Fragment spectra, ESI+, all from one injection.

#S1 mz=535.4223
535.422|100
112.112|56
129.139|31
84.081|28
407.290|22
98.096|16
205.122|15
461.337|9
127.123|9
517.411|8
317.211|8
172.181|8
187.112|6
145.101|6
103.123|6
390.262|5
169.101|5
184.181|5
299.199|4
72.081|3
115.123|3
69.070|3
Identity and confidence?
Best ion formula, uncertain: C30H55N4O4+. Estimated probability 0.81. tR 245 s. CE 32.
Peak assignments: 69.070 C5H9+; 72.081 C4H10N+; 84.081 C5H10N+; 98.096 C6H12N+; 103.123 C5H15N2+; 112.112 C7H14N+; 115.123 C6H15N2+; 127.123 C7H15N2+; 129.139 C7H17N2+; 145.101 C11H13+; 169.101 C13H13+; 172.181 C9H22N3+; 184.181 C10H22N3+; 187.112 C13H15O+; 205.122 C13H17O2+; 317.211 C20H29O3+; 407.290 C23H39N2O4+; 461.337 C27H45N2O4+ (loss of C3H10N2); 517.411 C30H53N4O3+ (loss of H2O); 535.422 C30H55N4O4+ (precursor)

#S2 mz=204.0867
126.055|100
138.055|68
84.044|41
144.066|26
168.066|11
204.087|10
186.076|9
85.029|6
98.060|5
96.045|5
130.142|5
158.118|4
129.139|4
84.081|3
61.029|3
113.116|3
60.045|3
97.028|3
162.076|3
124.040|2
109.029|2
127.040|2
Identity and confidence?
Ion formula C8H14NO5+; adduct and structure open. Likely class: Organooxygen compounds. Estimated probability 1.00. tR 248 s. CE 32.
Peak assignments: 84.044 C4H6NO+; 85.029 C4H5O2+; 96.045 C5H6NO+; 98.060 C5H8NO+; 126.055 C6H8NO2+ (loss of C2H6O3); 138.055 C7H8NO2+ (loss of CH6O3); 144.066 C6H10NO3+ (loss of C2H4O2); 168.066 C8H10NO3+ (loss of 2 H2O); 186.076 C8H12NO4+ (loss of H2O); 204.087 C8H14NO5+ (precursor)

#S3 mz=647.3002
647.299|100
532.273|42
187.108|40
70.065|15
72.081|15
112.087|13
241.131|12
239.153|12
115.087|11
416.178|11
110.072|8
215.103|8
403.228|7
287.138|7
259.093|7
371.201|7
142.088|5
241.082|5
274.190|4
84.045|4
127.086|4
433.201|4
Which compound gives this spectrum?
C25H43N8O12+; most likely C25H42N8O12 as [M+H]+. No structure assigned. Likely class: Polypeptides. Estimated probability 0.99. tR 248 s. CE 32.
Possible structures for C25H42N8O12 [M+H]+ (probability): 20% CC(C)C(NC(=O)C(N)CC(=O)O)C(=O)NC(CCCNC(=N)N)C(=O)NC(CCC(=O)O)C(=O)NC(CCC(=O)O)C(=O)O (in silico); 80% other
Peak assignments: 70.065 C4H8N+; 72.081 C4H10N+; 84.045 C4H6NO+; 110.072 C5H8N3+; 112.087 C5H10N3+; 115.087 C5H11N2O+; 127.086 C6H11N2O+; 187.108 C8H15N2O3+; 215.103 C9H15N2O4+; 239.153 C13H21NO3+•; 241.082 C10H13N2O5+; 416.178 C16H26N5O8+; 433.201 C11H29N8O10+; 532.273 C21H38N7O9+; 647.299 C25H43N8O12+ (precursor)

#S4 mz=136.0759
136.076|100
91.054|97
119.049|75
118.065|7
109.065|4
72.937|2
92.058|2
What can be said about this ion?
Ion formula C8H10NO+; adduct and structure open. Possibly formed in the source. Estimated probability 1.00. tR 249 s. CE 32.
Peak assignments: 91.054 C7H7+ (loss of CH3NO); 109.065 C7H9O+ (loss of HCN); 118.065 C8H8N+ (loss of H2O); 119.049 C8H7O+ (loss of NH3); 136.076 C8H10NO+ (precursor)

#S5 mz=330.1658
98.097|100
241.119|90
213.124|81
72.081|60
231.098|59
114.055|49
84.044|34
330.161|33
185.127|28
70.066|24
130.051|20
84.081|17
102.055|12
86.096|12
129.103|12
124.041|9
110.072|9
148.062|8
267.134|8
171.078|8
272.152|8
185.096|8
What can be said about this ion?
Ion formula C14H24N3O6+; adduct and structure open. This ion alone may not settle the call. Estimated probability 0.95. tR 250 s. CE 32.
Peak assignments: 70.066 C4H8N+; 72.081 C4H10N+; 84.044 C4H6NO+; 84.081 C5H10N+; 86.096 C5H12N+; 98.097 C6H12N+; 102.055 C4H8NO2+; 110.072 C5H8N3+; 114.055 C5H8NO2+; 129.103 C6H13N2O+; 130.051 C5H8NO3+; 185.096 C13H13O+; 213.124 C10H17N2O3+; 231.098 C9H15N2O5+ (loss of C5H9NO); 241.119 C11H17N2O4+ (loss of C3H7NO2); 267.134 C13H19N2O4+ (loss of CH5NO2)

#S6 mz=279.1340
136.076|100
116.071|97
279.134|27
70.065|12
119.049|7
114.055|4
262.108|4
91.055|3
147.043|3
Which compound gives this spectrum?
Putatively tyrosyl-proline (C14H18N2O4, [M+H]+): NC(Cc1ccc(O)cc1)C(=O)N1CCCC1C(=O)O. tR 251 s. CE 32.
Peak assignments: 70.065 C4H8N+ pyrrolinium (proline/pyrrolidine immonium); 91.055 C7H7+ benzyl/tropylium; 114.055 C5H8NO2+ (*N1CCCC1C(=O)O); 116.071 C5H10NO2+ (*N1CCCC1C(=O)O); 119.049 C8H7O+; 136.076 C8H10NO+ tyrosine immonium; 147.043 C9H7O2+; 262.108 C14H16NO4+ (loss of NH3); 279.134 C14H19N2O4+ (precursor)

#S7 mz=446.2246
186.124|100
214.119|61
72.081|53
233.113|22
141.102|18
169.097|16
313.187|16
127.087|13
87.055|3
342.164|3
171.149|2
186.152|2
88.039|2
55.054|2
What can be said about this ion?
C18H32N5O8+; most likely C18H31N5O8 as [M+H]+. No structure assigned. Estimated probability 1.00. tR 251 s. CE 32.
Possible structures for C18H31N5O8 [M+H]+ (probability): 16% CC(C)C(NC(=O)C(N)CC(N)=O)C(=O)NC(C(=O)NC(CC(=O)O)C(=O)O)C(C)C (in silico); 84% other
Peak assignments: 72.081 C4H10N+; 127.087 C6H11N2O+; 141.102 C7H13N2O+; 169.097 C8H13N2O2+; 186.124 C8H16N3O2+; 214.119 C9H16N3O3+; 233.113 C9H17N2O5+

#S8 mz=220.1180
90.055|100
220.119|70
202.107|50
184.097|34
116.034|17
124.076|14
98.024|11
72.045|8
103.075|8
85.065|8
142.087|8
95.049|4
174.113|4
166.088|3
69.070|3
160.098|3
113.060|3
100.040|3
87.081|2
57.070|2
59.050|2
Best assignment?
pantothenic acid, C9H17NO5, [M+H]+, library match (level 2). SMILES O=C(O)CCNC(=O)C(O)C(C)(C)CO. tR 251 s. CE 32.
Peak assignments: 57.070 C4H9+; 59.050 C3H7O+; 69.070 C5H9+; 72.045 C3H6NO+; 85.065 C5H9O+; 87.081 C5H11O+; 90.055 C3H8NO2+; 95.049 C6H7O+; 98.024 C4H4NO2+; 100.040 C4H6NO2+; 103.075 C5H11O2+ (*C(O)C(C)(C)CO); 113.060 C6H9O2+; 116.034 C4H6NO3+ (*C(=O)NCCC(=O)O); 124.076 C7H10NO+ (loss of C2H8O4); 142.087 C7H12NO2+ (loss of C2H6O3); 160.098 C7H14NO3+ (*CNC(=O)C(O)C(C)(C)CO); 174.113 C8H16NO3+ (loss of CH2O2); 184.097 C9H14NO3+ (loss of 2 H2O); 202.107 C9H16NO4+ (loss of H2O); 220.119 C9H18NO5+ (precursor)

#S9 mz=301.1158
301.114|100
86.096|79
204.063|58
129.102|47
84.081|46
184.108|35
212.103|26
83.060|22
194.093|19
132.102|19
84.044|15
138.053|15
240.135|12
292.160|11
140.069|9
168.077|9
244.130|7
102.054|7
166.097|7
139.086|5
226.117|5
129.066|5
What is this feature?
C14H18N2NaO4+; most likely C14H18N2O4 as [M+Na]+. No structure assigned. Likely class: Carboxylic acids and derivatives. Estimated probability 0.95. tR 252 s. CE 32.
Possible structures for C14H18N2O4 [M+Na]+ (probability): 18% prolyltyrosine, O=C(O)C(Cc1ccc(O)cc1)NC(=O)C1CCCN1; 4% tyrosyl-proline, NC(Cc1ccc(O)cc1)C(=O)N1CCCC1C(=O)O; 78% other
Peak assignments: 83.060 C4H7N2+; 84.044 C4H6NO+; 84.081 C5H10N+; 86.096 C5H12N+; 102.054 C4H8NO2+; 129.066 C5H9N2O2+; 129.102 C6H13N2O+; 132.102 C6H14NO2+; 138.053 C5H9NNaO2+; 139.086 C7H11N2O+; 168.077 C9H12O3+•; 194.093 C12H13NNa+; 204.063 C9H11NNaO3+ (loss of C5H7NO); 301.114 C14H18N2NaO4+ (precursor)

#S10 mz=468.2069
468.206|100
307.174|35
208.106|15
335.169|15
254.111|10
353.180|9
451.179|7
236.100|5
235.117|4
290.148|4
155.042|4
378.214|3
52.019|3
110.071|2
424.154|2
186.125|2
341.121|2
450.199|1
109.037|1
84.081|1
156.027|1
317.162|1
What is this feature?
C18H31N5NaO8+; most likely C18H31N5O8 as [M+Na]+. No structure assigned. Estimated probability 0.98. tR 252 s. CE 32.
Possible structures for C18H31N5O8 [M+Na]+ (probability): 18% CC(C)C(NC(=O)C(N)CC(N)=O)C(=O)NC(C(=O)NC(CC(=O)O)C(=O)O)C(C)C (in silico); 82% other
Peak assignments: 110.071 C5H8N3+; 155.042 C4H8N2NaO3+; 208.106 C8H15N3NaO2+; 236.100 C6H14N5O5+; 290.148 C13H21N3NaO3+; 307.174 C13H24N4NaO3+; 353.180 C14H26N4NaO5+; 451.179 C18H28N4NaO8+ (loss of NH3); 468.206 C18H31N5NaO8+ (precursor)

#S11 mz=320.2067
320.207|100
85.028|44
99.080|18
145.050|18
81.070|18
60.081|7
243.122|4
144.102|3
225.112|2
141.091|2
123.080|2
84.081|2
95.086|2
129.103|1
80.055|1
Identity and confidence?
[M+H]+ of CAR 8:0;O2, C15H29NO6 (rule-based lipid annotation). tR 256 s. CE 32.
Peak assignments: 60.081 C3H10N+; 81.070 C6H9+; 85.028 C4H5O2+; 99.080 C6H11O+; 141.091 C8H13O2+; 144.102 C7H14NO2+; 145.050 C6H9O4+; 225.112 C12H17O4+ (loss of C3H13NO2); 243.122 C12H19O5+ (loss of C3H11NO); 320.207 C15H30NO6+ (precursor)

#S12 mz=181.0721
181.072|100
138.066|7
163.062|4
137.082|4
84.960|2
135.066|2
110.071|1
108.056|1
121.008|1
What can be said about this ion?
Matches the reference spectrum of Theobromine. Formula C7H8N4O2, ion [M+H]+, structure Cn1cnc2c1c(O)nc(=O)n2C. tR 257 s. CE 32.
Peak assignments: 108.056 C5H6N3+ (loss of C2H3NO2); 110.071 C5H8N3+ (loss of C2HNO2); 135.066 C6H7N4+ (loss of CH2O2); 137.082 C6H9N4+ (loss of CO2); 138.066 C6H8N3O+ (loss of HNCO); 163.062 C7H7N4O+ (loss of H2O); 181.072 C7H9N4O2+ (precursor)

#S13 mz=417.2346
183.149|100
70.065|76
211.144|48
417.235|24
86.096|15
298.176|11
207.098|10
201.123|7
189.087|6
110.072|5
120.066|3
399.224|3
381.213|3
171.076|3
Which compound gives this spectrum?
C18H33N4O7+; most likely C18H32N4O7 as [M+H]+. No structure assigned. Estimated probability 1.00. tR 258 s. CE 32.
Possible structures for C18H32N4O7 [M+H]+ (probability): 12% CC(C)CC(NC(=O)C1CCCN1)C(=O)NC(CO)C(=O)NC(C(=O)O)C(C)O (in silico); 6% CCC(C)C(NC(=O)C1CCCN1)C(=O)NC(CO)C(=O)NC(C(=O)O)C(C)O (in silico); 82% other
Peak assignments: 70.065 C4H8N+; 86.096 C5H12N+; 110.072 C5H8N3+; 183.149 C10H19N2O+; 189.087 C7H13N2O4+; 201.123 C9H17N2O3+; 207.098 C7H15N2O5+; 211.144 C11H19N2O2+; 298.176 C14H24N3O4+; 417.235 C18H33N4O7+ (precursor)

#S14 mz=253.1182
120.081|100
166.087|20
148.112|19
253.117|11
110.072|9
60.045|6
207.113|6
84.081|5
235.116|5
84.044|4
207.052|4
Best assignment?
Formula C12H16N2O4, ion [M+H]+. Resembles Ser-phe (NC(CO)C(=O)NC(Cc1ccccc1)C(=O)O) but not peak for peak; possibly an isomer. tR 259 s. CE 32.
Peak assignments: 60.045 C2H6NO+; 84.044 C4H6NO+; 84.081 C5H10N+; 120.081 C8H10N+; 166.087 C9H12NO2+ (loss of C3H5NO2); 207.113 C11H15N2O2+ (loss of CH2O2); 253.117 C12H17N2O4+ (precursor)

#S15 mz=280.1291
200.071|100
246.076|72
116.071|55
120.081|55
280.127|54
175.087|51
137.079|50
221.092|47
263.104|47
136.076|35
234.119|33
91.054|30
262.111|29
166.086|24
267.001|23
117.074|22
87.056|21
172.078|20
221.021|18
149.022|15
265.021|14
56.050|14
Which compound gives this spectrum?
Formula C13H17N3O4, ion [M+H]+. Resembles asparaginyl-phenylalanine (NC(=O)CC(N)C(=O)NC(Cc1ccccc1)C(=O)O) but not peak for peak; possibly an isomer. tR 260 s. CE 32.
Peak assignments: 87.056 C3H7N2O+; 91.054 C7H7+; 120.081 C8H10N+; 166.086 C9H12NO2+; 175.087 C10H11N2O+; 200.071 C12H10NO2+ (loss of CH8N2O2); 221.092 C11H13N2O3+ (loss of C2H5NO); 263.104 C13H15N2O4+ (loss of NH3); 280.127 C13H18N3O4+ (precursor)

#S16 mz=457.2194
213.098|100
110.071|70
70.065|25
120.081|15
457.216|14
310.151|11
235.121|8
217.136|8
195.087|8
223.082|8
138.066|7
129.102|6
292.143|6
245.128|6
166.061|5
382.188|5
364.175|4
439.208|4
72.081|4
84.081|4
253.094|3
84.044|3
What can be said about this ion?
C22H29N6O5+; most likely C22H28N6O5 as [M+H]+. No structure assigned. Likely class: Polypeptides. Estimated probability 1.00. tR 260 s. CE 32.
Possible structures for C22H28N6O5 [M+H]+ (probability): 22% NC(Cc1ccccc1)C(=O)N1CCCC1C(=O)NC(Cc1cnc[nH]1)C(=O)NCC(=O)O (in silico); 78% other
Peak assignments: 70.065 C4H8N+; 110.071 C5H8N3+; 120.081 C8H10N+; 129.102 C6H13N2O+; 138.066 C6H8N3O+; 166.061 C7H8N3O2+; 195.087 C8H11N4O2+; 213.098 C8H13N4O3+; 223.082 C9H11N4O3+; 245.128 C14H17N2O2+; 310.151 C13H20N5O4+; 382.188 C20H24N5O3+ (loss of C2H5NO2); 457.216 C22H29N6O5+ (precursor)

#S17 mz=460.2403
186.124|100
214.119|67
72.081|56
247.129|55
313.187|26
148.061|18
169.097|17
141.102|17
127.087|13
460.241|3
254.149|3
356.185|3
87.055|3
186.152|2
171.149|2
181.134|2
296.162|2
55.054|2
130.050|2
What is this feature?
C19H34N5O8+; most likely C19H33N5O8 as [M+H]+. No structure assigned. Likely class: Polypeptides. Estimated probability 1.00. tR 261 s. CE 32.
Possible structures for C19H33N5O8 [M+H]+ (probability): 19% CC(C)C(NC(=O)C(N)CC(N)=O)C(=O)NC(C(=O)NC(CCC(=O)O)C(=O)O)C(C)C (in silico); 81% other
Peak assignments: 72.081 C4H10N+; 127.087 C6H11N2O+; 141.102 C7H13N2O+; 148.061 C5H10NO4+; 169.097 C8H13N2O2+; 186.124 C8H16N3O2+; 214.119 C9H16N3O3+; 247.129 C10H19N2O5+; 460.241 C19H34N5O8+ (precursor)

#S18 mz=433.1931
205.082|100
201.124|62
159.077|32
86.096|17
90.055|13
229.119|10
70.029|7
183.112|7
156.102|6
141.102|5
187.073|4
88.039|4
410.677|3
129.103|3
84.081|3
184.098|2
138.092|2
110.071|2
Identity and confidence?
C17H29N4O9+; most likely C17H28N4O9 as [M+H]+. No structure assigned. Estimated probability 1.00. tR 262 s. CE 32.
Peak assignments: 70.029 C3H4NO+; 86.096 C5H12N+; 90.055 C3H8NO2+; 141.102 C7H13N2O+; 156.102 C8H14NO2+; 159.077 C6H11N2O3+; 183.112 C9H15N2O2+; 201.124 C9H17N2O3+; 205.082 C7H13N2O5+; 229.119 C10H17N2O4+

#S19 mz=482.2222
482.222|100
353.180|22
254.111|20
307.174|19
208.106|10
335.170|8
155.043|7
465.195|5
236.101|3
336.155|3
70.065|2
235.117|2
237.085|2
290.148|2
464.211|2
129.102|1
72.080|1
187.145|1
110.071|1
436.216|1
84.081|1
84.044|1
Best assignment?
C19H33N5NaO8+; most likely C19H33N5O8 as [M+Na]+. No structure assigned. Estimated probability 0.99. tR 262 s. CE 32.
Possible structures for C19H33N5O8 [M+Na]+ (probability): 18% CC(C)C(NC(=O)C(N)CC(N)=O)C(=O)NC(C(=O)NC(CCC(=O)O)C(=O)O)C(C)C (in silico); 82% other
Peak assignments: 70.065 C4H8N+; 72.080 C4H10N+; 84.044 C4H6NO+; 84.081 C5H10N+; 110.071 C5H8N3+; 129.102 C6H13N2O+; 155.043 C4H8N2NaO3+; 187.145 C9H19N2O2+; 208.106 C8H15N3NaO2+; 236.101 C9H15N3NaO3+; 237.085 C9H14N2NaO4+; 254.111 C9H17N3NaO4+; 290.148 C13H21N3NaO3+; 336.155 C16H22N3O5+; 353.180 C14H26N4NaO5+; 436.216 C18H31N5NaO6+ (loss of CH2O2); 464.211 C19H31N5NaO7+ (loss of H2O); 465.195 C19H30N4NaO8+ (loss of NH3); 482.222 C19H33N5NaO8+ (precursor)

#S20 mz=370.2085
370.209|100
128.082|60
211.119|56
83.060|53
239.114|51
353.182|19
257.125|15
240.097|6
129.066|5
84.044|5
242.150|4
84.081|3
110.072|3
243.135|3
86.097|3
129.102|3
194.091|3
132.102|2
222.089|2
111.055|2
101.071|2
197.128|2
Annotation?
Best ion formula, uncertain: C16H28N5O5+. Estimated probability 0.89. tR 262 s. CE 32.
Peak assignments: 83.060 C4H7N2+; 84.044 C4H6NO+; 84.081 C5H10N+; 86.097 C5H12N+; 110.072 C5H8N3+; 128.082 C5H10N3O+; 129.066 C5H9N2O2+; 129.102 C6H13N2O+; 132.102 C6H14NO2+; 211.119 C9H15N4O2+; 239.114 C10H15N4O3+; 240.097 C10H14N3O4+; 242.150 C11H20N3O3+; 243.135 C11H19N2O4+; 257.125 C10H17N4O4+; 353.182 C16H25N4O5+ (loss of NH3); 370.209 C16H28N5O5+ (precursor)

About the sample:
Sample origin: Homo sapiens
Mass spectrometer: Thermo Q Exactive HF-X Orbitrap
Study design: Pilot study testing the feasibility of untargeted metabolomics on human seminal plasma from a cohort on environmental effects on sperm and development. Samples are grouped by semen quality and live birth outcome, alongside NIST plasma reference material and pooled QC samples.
Sample metadata: clinical group: low semen quality; birth outcome: Not-live birth; material: seminal plasma; seminal quality: LSQ; chromatography: Reversed phase; Acquity UPLC HSS T3 C18 (100 x 2.1mm, 1.8um)
Study: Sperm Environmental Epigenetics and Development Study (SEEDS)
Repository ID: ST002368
